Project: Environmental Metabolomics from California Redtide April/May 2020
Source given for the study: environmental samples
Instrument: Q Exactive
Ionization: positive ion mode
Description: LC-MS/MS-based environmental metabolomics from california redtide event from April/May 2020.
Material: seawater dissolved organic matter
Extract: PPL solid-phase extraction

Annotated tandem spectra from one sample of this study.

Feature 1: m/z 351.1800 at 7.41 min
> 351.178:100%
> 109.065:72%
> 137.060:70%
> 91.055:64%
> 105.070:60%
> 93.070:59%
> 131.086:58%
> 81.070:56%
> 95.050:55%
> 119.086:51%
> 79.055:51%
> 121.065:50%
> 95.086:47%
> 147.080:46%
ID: No confident match or formula.

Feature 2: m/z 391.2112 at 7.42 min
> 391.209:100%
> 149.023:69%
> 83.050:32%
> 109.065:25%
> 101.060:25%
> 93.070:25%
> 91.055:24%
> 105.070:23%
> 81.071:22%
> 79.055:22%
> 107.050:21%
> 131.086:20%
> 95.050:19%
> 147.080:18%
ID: Unknown.

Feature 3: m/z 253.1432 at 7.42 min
> 137.060:100% (C8H9O2+)
> 221.117:32% (C13H17O3+ (CH4O lost))
> 175.112:25% (C12H15O+ (C2H6O3 lost))
> 203.107:20% (C13H15O2+ (CH6O2 lost))
> 161.096:13% (C11H13O+ (C3H8O3 lost))
> 125.060:13% (C7H9O2+)
> 95.086:10% (C7H11+)
> 157.101:9% (C12H13+ (C2H8O4 lost))
> 193.122:9% (C12H17O2+ (C2H4O2 lost))
> 239.128:9% (C13H19O4+ (CH2 lost))
> 81.070:8% (C6H9+)
> 125.096:8% (C8H13O+)
> 253.141:8%
> 143.085:8% (C11H11+)
ID: C14H21O4+; most likely C14H20O4 as [M+H]+. No structure assigned.

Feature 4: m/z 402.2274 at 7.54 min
> 135.080:100% (C9H11O+)
> 384.217:63% (C23H30NO4+ (H2O lost))
> 91.055:63% (C7H7+)
> 161.096:37% (C11H13O+)
> 120.081:35% (C8H10N+)
> 169.101:30% (C13H13+)
> 147.080:29% (C10H11O+)
> 402.227:28% (C23H32NO5+ precursor)
> 131.086:28% (C10H11+)
> 107.086:25% (C8H11+)
> 117.070:24% (C9H9+)
> 129.070:23% (C10H9+)
> 308.201:23% (C21H26NO+ (C2H6O4 lost))
> 105.070:22% (C8H9+)
ID: Ion formula C23H32NO5+; adduct and structure open.

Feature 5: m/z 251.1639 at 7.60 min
> 251.164:100% (C15H23O3+ precursor)
> 219.138:94% (C14H19O2+ (CH4O lost))
> 177.091:76% (C11H13O2+ (C4H10O lost))
> 173.132:60% (C13H17+ (C2H6O3 lost))
> 131.086:60% (C10H11+)
> 145.101:50% (C11H13+)
> 121.101:47% (C9H13+)
> 187.148:45% (C14H19+ (CH2O2 + H2O lost))
> 81.070:41% (C6H9+)
> 233.153:38% (C15H21O2+ (H2O lost))
> 107.086:37% (C8H11+)
> 191.106:37% (C12H15O2+ (C3H8O lost))
> 120.081:34%
> 173.096:34% (C12H13O+ (C3H10O2 lost))
ID: Level 4: C15H23O3+.
